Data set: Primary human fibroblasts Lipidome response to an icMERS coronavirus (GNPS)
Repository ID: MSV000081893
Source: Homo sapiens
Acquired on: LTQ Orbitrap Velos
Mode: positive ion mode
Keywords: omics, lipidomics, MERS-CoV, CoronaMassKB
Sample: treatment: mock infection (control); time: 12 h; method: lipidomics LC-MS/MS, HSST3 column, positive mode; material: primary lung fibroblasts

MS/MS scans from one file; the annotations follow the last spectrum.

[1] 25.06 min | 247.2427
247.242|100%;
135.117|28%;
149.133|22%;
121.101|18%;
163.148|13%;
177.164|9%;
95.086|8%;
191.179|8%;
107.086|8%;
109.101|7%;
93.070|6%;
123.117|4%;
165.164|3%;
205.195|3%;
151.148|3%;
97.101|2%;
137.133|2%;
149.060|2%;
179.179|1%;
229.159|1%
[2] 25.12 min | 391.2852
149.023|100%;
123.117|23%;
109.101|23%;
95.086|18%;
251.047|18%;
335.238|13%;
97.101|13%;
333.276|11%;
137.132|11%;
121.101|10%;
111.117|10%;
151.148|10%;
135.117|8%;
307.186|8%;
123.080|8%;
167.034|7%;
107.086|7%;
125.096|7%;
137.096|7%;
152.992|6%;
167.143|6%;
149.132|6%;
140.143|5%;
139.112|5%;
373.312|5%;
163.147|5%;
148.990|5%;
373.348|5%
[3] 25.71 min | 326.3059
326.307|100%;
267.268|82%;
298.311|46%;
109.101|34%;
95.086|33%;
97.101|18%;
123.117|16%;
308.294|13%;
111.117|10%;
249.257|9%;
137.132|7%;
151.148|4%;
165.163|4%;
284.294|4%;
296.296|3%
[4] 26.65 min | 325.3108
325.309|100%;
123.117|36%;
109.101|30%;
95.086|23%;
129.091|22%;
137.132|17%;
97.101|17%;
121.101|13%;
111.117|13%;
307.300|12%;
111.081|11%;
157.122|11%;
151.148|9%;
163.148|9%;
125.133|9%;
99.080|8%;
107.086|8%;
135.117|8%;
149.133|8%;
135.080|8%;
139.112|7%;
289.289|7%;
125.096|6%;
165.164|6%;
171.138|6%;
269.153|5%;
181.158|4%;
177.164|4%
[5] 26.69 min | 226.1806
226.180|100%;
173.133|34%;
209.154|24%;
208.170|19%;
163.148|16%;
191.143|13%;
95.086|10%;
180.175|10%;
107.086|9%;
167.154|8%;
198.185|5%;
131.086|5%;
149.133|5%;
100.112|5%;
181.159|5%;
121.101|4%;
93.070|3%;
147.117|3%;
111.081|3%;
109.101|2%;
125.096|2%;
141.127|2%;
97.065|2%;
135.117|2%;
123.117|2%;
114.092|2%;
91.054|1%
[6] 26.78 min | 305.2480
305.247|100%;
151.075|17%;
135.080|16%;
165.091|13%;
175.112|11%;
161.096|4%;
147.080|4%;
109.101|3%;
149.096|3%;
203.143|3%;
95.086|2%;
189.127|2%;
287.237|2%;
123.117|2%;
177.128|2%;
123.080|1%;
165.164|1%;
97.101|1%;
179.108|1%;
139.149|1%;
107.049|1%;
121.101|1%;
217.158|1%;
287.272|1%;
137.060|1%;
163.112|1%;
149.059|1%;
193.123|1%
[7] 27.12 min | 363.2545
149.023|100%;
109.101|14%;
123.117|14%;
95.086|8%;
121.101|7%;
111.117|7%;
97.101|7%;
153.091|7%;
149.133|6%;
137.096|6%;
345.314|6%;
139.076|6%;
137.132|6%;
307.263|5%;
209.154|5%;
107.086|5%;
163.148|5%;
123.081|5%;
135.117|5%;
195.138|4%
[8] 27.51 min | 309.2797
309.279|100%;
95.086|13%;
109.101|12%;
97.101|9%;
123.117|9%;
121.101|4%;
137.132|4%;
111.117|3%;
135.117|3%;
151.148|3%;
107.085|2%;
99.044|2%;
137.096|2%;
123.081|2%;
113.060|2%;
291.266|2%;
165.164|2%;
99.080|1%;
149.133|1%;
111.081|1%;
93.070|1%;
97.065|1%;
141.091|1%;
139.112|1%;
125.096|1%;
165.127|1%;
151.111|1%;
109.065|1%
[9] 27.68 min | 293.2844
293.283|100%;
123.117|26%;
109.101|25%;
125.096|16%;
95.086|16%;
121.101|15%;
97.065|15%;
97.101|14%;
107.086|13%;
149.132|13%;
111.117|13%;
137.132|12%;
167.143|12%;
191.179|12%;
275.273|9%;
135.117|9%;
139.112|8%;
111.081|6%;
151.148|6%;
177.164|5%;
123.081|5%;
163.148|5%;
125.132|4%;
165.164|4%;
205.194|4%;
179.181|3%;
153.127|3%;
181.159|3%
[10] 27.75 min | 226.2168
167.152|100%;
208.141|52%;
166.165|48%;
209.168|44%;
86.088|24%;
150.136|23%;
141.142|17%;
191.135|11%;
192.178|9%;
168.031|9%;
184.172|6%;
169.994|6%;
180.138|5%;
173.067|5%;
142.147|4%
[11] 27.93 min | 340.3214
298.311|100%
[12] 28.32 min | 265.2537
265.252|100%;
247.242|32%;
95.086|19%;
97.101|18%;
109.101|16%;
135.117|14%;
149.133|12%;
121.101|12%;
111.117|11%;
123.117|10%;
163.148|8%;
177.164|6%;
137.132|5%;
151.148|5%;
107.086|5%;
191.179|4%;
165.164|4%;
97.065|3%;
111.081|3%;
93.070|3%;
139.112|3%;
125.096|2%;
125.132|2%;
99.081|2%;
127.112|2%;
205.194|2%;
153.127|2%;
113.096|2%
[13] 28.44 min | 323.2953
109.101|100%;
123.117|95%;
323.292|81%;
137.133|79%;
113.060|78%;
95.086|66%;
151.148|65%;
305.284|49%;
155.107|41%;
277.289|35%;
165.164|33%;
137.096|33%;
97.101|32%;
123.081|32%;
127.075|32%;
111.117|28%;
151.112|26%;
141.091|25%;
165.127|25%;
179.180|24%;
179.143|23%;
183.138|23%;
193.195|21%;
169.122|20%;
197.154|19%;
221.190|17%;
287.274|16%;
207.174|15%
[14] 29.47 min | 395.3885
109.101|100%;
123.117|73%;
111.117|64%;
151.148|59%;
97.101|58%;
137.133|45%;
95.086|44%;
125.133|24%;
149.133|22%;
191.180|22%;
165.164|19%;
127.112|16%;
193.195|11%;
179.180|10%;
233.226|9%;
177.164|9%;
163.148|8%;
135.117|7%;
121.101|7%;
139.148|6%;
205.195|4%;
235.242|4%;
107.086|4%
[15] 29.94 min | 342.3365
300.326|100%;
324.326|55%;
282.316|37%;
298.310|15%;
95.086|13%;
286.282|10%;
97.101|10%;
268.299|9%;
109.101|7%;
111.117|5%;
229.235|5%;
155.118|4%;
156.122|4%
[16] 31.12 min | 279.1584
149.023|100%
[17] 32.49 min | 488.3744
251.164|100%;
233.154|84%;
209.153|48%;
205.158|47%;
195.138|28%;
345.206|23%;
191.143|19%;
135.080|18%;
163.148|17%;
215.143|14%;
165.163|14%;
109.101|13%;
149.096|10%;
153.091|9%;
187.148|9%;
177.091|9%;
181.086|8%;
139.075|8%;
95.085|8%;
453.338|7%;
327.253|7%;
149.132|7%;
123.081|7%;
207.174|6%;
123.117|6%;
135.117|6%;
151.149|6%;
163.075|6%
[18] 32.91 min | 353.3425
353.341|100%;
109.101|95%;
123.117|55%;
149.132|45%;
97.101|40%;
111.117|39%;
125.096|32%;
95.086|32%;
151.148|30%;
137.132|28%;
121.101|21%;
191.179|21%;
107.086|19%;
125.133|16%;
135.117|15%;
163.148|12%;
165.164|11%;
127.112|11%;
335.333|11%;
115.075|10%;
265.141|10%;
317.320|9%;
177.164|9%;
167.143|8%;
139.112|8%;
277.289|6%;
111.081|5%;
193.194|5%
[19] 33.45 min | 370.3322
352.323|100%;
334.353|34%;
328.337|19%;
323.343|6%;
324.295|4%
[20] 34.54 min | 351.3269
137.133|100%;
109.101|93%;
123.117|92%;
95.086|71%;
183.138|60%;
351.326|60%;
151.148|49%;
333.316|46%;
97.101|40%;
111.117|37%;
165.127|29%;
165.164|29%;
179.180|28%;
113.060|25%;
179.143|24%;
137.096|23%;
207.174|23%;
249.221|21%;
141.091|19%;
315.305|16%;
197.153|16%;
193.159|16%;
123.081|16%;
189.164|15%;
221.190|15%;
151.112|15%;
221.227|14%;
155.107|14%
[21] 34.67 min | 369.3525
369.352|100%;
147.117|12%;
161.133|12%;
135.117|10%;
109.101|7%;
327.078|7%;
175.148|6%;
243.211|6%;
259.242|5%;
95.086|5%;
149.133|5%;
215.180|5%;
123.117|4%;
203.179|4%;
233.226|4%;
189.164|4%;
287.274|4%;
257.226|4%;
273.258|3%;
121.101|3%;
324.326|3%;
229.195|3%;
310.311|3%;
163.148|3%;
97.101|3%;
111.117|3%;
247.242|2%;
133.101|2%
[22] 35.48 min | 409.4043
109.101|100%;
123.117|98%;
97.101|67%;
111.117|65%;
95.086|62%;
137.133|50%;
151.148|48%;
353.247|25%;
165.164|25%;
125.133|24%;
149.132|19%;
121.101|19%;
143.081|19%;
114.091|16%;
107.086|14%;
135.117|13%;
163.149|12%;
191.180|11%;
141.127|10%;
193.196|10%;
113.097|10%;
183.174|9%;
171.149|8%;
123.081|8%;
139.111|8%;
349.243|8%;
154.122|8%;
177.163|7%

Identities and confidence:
1 (247.2427): The ion is C18H31+. Estimated probability 1.00.
Peaks: 247.242: C18H31+ precursor; 205.195: C15H25+ (loss of C3H6); 191.179: C14H23+ (loss of C4H8); 179.179: C13H23+ (loss of C5H8); 177.164: C13H21+ (loss of C5H10); 165.164: C12H21+ (loss of C6H10); 163.148: C12H19+ (loss of C6H12); 151.148: C11H19+ (loss of C7H12); 149.133: C11H17+ (loss of C7H14); 137.133: C10H17+; 135.117: C10H15+; 123.117: C9H15+; 121.101: C9H13+; 109.101: C8H13+; 107.086: C8H11+; 97.101: C7H13+; 95.086: C7H11+; 93.070: C7H9+
2 (391.2852): Ion C24H39O4+, likely [M+H]+ of C24H38O4; structure open. Estimated probability 1.00.
Peaks: 167.143: C11H19O+; 167.034: C8H7O4+; 151.148: C11H19+; 149.132: C11H17+; 149.023: C8H5O3+; 139.112: C9H15O+; 137.132: C10H17+; 137.096: C9H13O+; 135.117: C10H15+; 125.096: C8H13O+; 123.117: C9H15+; 123.080: C8H11O+; 121.101: C9H13+; 111.117: C8H15+; 109.101: C8H13+; 107.086: C8H11+; 97.101: C7H13+; 95.086: C7H11+
3 (326.3059): Ion C20H40NO2+, likely [M+H]+ of C20H39NO2; structure open. Estimated probability 0.96.
Candidates for C20H39NO2 [M+H]+, with the chance of each: N-(2-oxoethyl)octadecanamide, CCCCCCCCCCCCCCCCCC(=O)NCC=O (24%); other (76%)
Peaks: 326.307: C20H40NO2+ precursor; 308.294: C20H38NO+ (loss of H2O); 298.311: C19H40NO+ (loss of CO); 296.296: C19H38NO+ (loss of CH2O); 284.294: C18H38NO+ (loss of C2H2O); 267.268: C18H35O+ (loss of C2H5NO); 249.257: C18H33+ (loss of C2H7NO2); 165.163: C12H21+; 151.148: C11H19+; 137.132: C10H17+; 123.117: C9H15+; 111.117: C8H15+; 109.101: C8H13+; 97.101: C7H13+; 95.086: C7H11+
4 (325.3108): Ion C21H41O2+, likely [M+H]+ of C21H40O2; structure open. Estimated probability 0.91.
Peaks: 325.309: C21H41O2+ precursor; 307.300: C21H39O+ (loss of H2O); 289.289: C21H37+ (loss of 2 H2O); 181.158: C12H21O+; 177.164: C13H21+; 171.138: C10H19O2+; 165.164: C12H21+; 163.148: C12H19+; 157.122: C9H17O2+; 151.148: C11H19+; 149.133: C11H17+; 139.112: C9H15O+; 137.132: C10H17+; 135.117: C10H15+; 129.091: C7H13O2+; 125.133: C9H17+; 125.096: C8H13O+; 123.117: C9H15+; 121.101: C9H13+; 111.117: C8H15+; 111.081: C7H11O+; 109.101: C8H13+; 107.086: C8H11+; 99.080: C6H11O+; 97.101: C7H13+; 95.086: C7H11+
5 (226.1806): The ion is C13H24NO2+. Estimated probability 1.00.
Peaks: 226.180: C13H24NO2+ precursor; 209.154: C13H21O2+ (loss of NH3); 208.170: C13H22NO+ (loss of H2O); 198.185: C12H24NO+ (loss of CO); 191.143: C13H19O+ (loss of H2O + NH3); 181.159: C12H21O+ (loss of CH3NO); 180.175: C12H22N+ (loss of CH2O2); 173.133: C13H17+ (loss of 2 H2O + NH3); 163.148: C12H19+ (loss of CH5NO2); 149.133: C11H17+ (loss of C2H7NO2); 147.117: C11H15+ (loss of C2H9NO2); 141.127: C9H17O+ (loss of C4H7NO); 135.117: C10H15+ (loss of C3H9NO2); 131.086: C10H11+ (loss of C3H13NO2); 125.096: C8H13O+; 123.117: C9H15+; 121.101: C9H13+; 114.092: C6H12NO+; 111.081: C7H11O+; 109.101: C8H13+; 107.086: C8H11+; 100.112: C6H14N+; 97.065: C6H9O+; 95.086: C7H11+; 93.070: C7H9+; 91.054: C7H7+
6 (305.2480): The ion is C20H33O2+. Estimated probability 1.00.
Peaks: 305.247: C20H33O2+ precursor; 287.237: C20H31O+ (loss of H2O); 217.158: C15H21O+ (loss of C5H12O); 203.143: C14H19O+; 193.123: C12H17O2+; 189.127: C13H17O+; 179.108: C11H15O2+; 177.128: C12H17O+; 175.112: C12H15O+; 165.164: C12H21+; 165.091: C10H13O2+; 163.112: C11H15O+; 161.096: C11H13O+; 151.075: C9H11O2+; 149.096: C10H13O+; 149.059: C9H9O2+; 147.080: C10H11O+; 139.149: C10H19+; 137.060: C8H9O2+; 135.080: C9H11O+; 123.117: C9H15+; 123.080: C8H11O+; 121.101: C9H13+; 109.101: C8H13+; 107.049: C7H7O+; 97.101: C7H13+; 95.086: C7H11+
7 (363.2545): Ion C22H35O4+, likely [M+H]+ of C22H34O4; structure open. Likely class: Benzene and substituted derivatives. Estimated probability 0.94.
Peaks: 307.263: C20H35O2+ (loss of C2O2); 209.154: C13H21O2+; 195.138: C12H19O2+; 163.148: C12H19+; 153.091: C9H13O2+; 149.133: C11H17+; 149.023: C8H5O3+; 139.076: C8H11O2+; 137.132: C10H17+; 137.096: C9H13O+; 135.117: C10H15+; 123.117: C9H15+; 123.081: C8H11O+; 121.101: C9H13+; 111.117: C8H15+; 109.101: C8H13+; 107.086: C8H11+; 97.101: C7H13+; 95.086: C7H11+
8 (309.2797): The ion is C20H37O2+. Estimated probability 1.00.
Peaks: 309.279: C20H37O2+ precursor; 165.164: C12H21+; 165.127: C11H17O+; 151.148: C11H19+; 151.111: C10H15O+; 149.133: C11H17+; 141.091: C8H13O2+; 139.112: C9H15O+; 137.132: C10H17+; 137.096: C9H13O+; 135.117: C10H15+; 125.096: C8H13O+; 123.117: C9H15+; 123.081: C8H11O+; 121.101: C9H13+; 113.060: C6H9O2+; 111.117: C8H15+; 111.081: C7H11O+; 109.101: C8H13+; 109.065: C7H9O+; 107.085: C8H11+; 99.080: C6H11O+; 99.044: C5H7O2+; 97.101: C7H13+; 97.065: C6H9O+; 95.086: C7H11+; 93.070: C7H9+
9 (293.2844): The ion is C20H37O+.
Peaks: 293.283: C20H37O+ precursor; 275.273: C20H35+ (loss of H2O); 205.194: C15H25+ (loss of C5H12O); 191.179: C14H23+; 181.159: C12H21O+; 179.181: C13H23+; 177.164: C13H21+; 167.143: C11H19O+; 165.164: C12H21+; 163.148: C12H19+; 153.127: C10H17O+; 151.148: C11H19+; 149.132: C11H17+; 139.112: C9H15O+; 137.132: C10H17+; 135.117: C10H15+; 125.132: C9H17+; 125.096: C8H13O+; 123.117: C9H15+; 123.081: C8H11O+; 121.101: C9H13+; 111.117: C8H15+; 111.081: C7H11O+; 109.101: C8H13+; 107.086: C8H11+; 97.101: C7H13+; 97.065: C6H9O+; 95.086: C7H11+
10 (226.2168): Unassigned.
11 (340.3214): The ion is C21H42NO2+. Estimated probability 1.00.
Peaks: 298.311: C19H40NO+ (loss of C2H2O)
12 (265.2537): The ion is C18H33O+. Likely class: Fatty Acyls.
Peaks: 265.252: C18H33O+ precursor; 247.242: C18H31+ (loss of H2O); 205.194: C15H25+ (loss of C3H8O); 191.179: C14H23+ (loss of C4H10O); 177.164: C13H21+ (loss of C5H12O); 165.164: C12H21+; 163.148: C12H19+; 153.127: C10H17O+; 151.148: C11H19+; 149.133: C11H17+; 139.112: C9H15O+; 137.132: C10H17+; 135.117: C10H15+; 127.112: C8H15O+; 125.132: C9H17+; 125.096: C8H13O+; 123.117: C9H15+; 121.101: C9H13+; 113.096: C7H13O+; 111.117: C8H15+; 111.081: C7H11O+; 109.101: C8H13+; 107.086: C8H11+; 99.081: C6H11O+; 97.101: C7H13+; 97.065: C6H9O+; 95.086: C7H11+; 93.070: C7H9+
13 (323.2953): Ion C21H39O2+, likely [M+H]+ of C21H38O2; structure open.
Peaks: 323.292: C21H39O2+ precursor; 305.284: C21H37O+ (loss of H2O); 287.274: C21H35+ (loss of 2 H2O); 277.289: C20H37+ (loss of CH2O2); 221.190: C15H25O+; 207.174: C14H23O+; 197.154: C12H21O2+; 193.195: C14H25+; 183.138: C11H19O2+; 179.180: C13H23+; 179.143: C12H19O+; 169.122: C10H17O2+; 165.164: C12H21+; 165.127: C11H17O+; 155.107: C9H15O2+; 151.148: C11H19+; 151.112: C10H15O+; 141.091: C8H13O2+; 137.133: C10H17+; 137.096: C9H13O+; 127.075: C7H11O2+; 123.117: C9H15+; 123.081: C8H11O+; 113.060: C6H9O2+; 111.117: C8H15+; 109.101: C8H13+; 97.101: C7H13+; 95.086: C7H11+
14 (395.3885): Ion C26H51O2+, likely [M+H]+ of C26H50O2; structure open.
Peaks: 235.242: C17H31+; 205.195: C15H25+; 193.195: C14H25+; 191.180: C14H23+; 179.180: C13H23+; 177.164: C13H21+; 165.164: C12H21+; 163.148: C12H19+; 151.148: C11H19+; 149.133: C11H17+; 139.148: C10H19+; 137.133: C10H17+; 135.117: C10H15+; 127.112: C8H15O+; 125.133: C9H17+; 123.117: C9H15+; 121.101: C9H13+; 111.117: C8H15+; 109.101: C8H13+; 107.086: C8H11+; 97.101: C7H13+; 95.086: C7H11+
15 (342.3365): Ion C21H44NO2+, likely [M+H]+ of C21H43NO2; structure open. Estimated probability 0.94.
Peaks: 324.326: C21H42NO+ (loss of H2O); 300.326: C19H42NO+ (loss of C2H2O); 298.310: C19H40NO+ (loss of C2H4O); 282.316: C19H40N+ (loss of C2H4O2); 268.299: C18H38N+ (loss of C3H6O2); 111.117: C8H15+; 109.101: C8H13+; 97.101: C7H13+; 95.086: C7H11+
16 (279.1584): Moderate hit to Dibutyl phthalate, CCCCOC(=O)c1ccccc1C(=O)OCCCC; C16H22O4 as [M+H]+. The formula is firmer than the structure. Class: Benzenoids / Benzene and substituted derivatives.
Peaks: 149.023: C8H5O3+
17 (488.3744): Ion C30H50NO4+, likely [M+NH4]+ of C30H46O4; structure open. Estimated probability 0.98.
Peaks: 453.338: C30H45O3+ (loss of H2O + NH3); 345.206: C21H29O4+; 327.253: C19H35O4+; 251.164: C15H23O3+; 233.154: C15H21O2+; 215.143: C15H19O+; 209.153: C13H21O2+; 207.174: C14H23O+; 205.158: C14H21O+; 195.138: C12H19O2+; 191.143: C13H19O+; 187.148: C14H19+; 181.086: C10H13O3+; 177.091: C11H13O2+; 165.163: C12H21+; 163.148: C12H19+; 163.075: C10H11O2+; 153.091: C9H13O2+; 151.149: C11H19+; 149.132: C11H17+; 149.096: C10H13O+; 139.075: C8H11O2+; 135.117: C10H15+; 135.080: C9H11O+; 123.117: C9H15+; 123.081: C8H11O+; 109.101: C8H13+; 95.085: C7H11+
18 (353.3425): Ion C23H45O2+, likely [M+H]+ of C23H44O2; structure open.
Peaks: 353.341: C23H45O2+ precursor; 335.333: C23H43O+ (loss of H2O); 317.320: C23H41+ (loss of 2 H2O); 277.289: C20H37+ (loss of C3H8O2); 193.194: C14H25+; 191.179: C14H23+; 177.164: C13H21+; 167.143: C11H19O+; 165.164: C12H21+; 163.148: C12H19+; 151.148: C11H19+; 149.132: C11H17+; 139.112: C9H15O+; 137.132: C10H17+; 135.117: C10H15+; 127.112: C8H15O+; 125.133: C9H17+; 125.096: C8H13O+; 123.117: C9H15+; 121.101: C9H13+; 115.075: C6H11O2+; 111.117: C8H15+; 111.081: C7H11O+; 109.101: C8H13+; 107.086: C8H11+; 97.101: C7H13+; 95.086: C7H11+
19 (370.3322): The ion is C22H44NO3+.
Peaks: 352.323: C22H42NO2+ (loss of H2O)
20 (351.3269): The ion is C23H43O2+.
Peaks: 351.326: C23H43O2+ precursor; 333.316: C23H41O+ (loss of H2O); 315.305: C23H39+ (loss of 2 H2O); 249.221: C17H29O+; 221.227: C16H29+; 221.190: C15H25O+; 207.174: C14H23O+; 197.153: C12H21O2+; 193.159: C13H21O+; 189.164: C14H21+; 183.138: C11H19O2+; 179.180: C13H23+; 179.143: C12H19O+; 165.164: C12H21+; 165.127: C11H17O+; 155.107: C9H15O2+; 151.148: C11H19+; 151.112: C10H15O+; 141.091: C8H13O2+; 137.133: C10H17+; 137.096: C9H13O+; 123.117: C9H15+; 123.081: C8H11O+; 113.060: C6H9O2+; 111.117: C8H15+; 109.101: C8H13+; 97.101: C7H13+; 95.086: C7H11+
21 (369.3525): The ion is C27H45+. Likely class: Steroids and steroid derivatives.
Peaks: 369.352: C27H45+ precursor; 287.274: C21H35+ (loss of C6H10); 273.258: C20H33+ (loss of C7H12); 259.242: C19H31+; 257.226: C19H29+; 247.242: C18H31+; 243.211: C18H27+; 233.226: C17H29+; 229.195: C17H25+; 215.180: C16H23+; 203.179: C15H23+; 189.164: C14H21+; 175.148: C13H19+; 163.148: C12H19+; 161.133: C12H17+; 149.133: C11H17+; 147.117: C11H15+; 135.117: C10H15+; 133.101: C10H13+; 123.117: C9H15+; 121.101: C9H13+; 111.117: C8H15+; 109.101: C8H13+; 97.101: C7H13+; 95.086: C7H11+
22 (409.4043): Ion C27H53O2+, likely [M+H]+ of C27H52O2; structure open. Estimated probability 0.93.
Peaks: 193.196: C14H25+; 191.180: C14H23+; 183.174: C12H23O+; 177.163: C13H21+; 165.164: C12H21+; 163.149: C12H19+; 151.148: C11H19+; 149.132: C11H17+; 141.127: C9H17O+; 139.111: C9H15O+; 137.133: C10H17+; 135.117: C10H15+; 125.133: C9H17+; 123.117: C9H15+; 123.081: C8H11O+; 121.101: C9H13+; 113.097: C7H13O+; 111.117: C8H15+; 109.101: C8H13+; 107.086: C8H11+; 97.101: C7H13+; 95.086: C7H11+
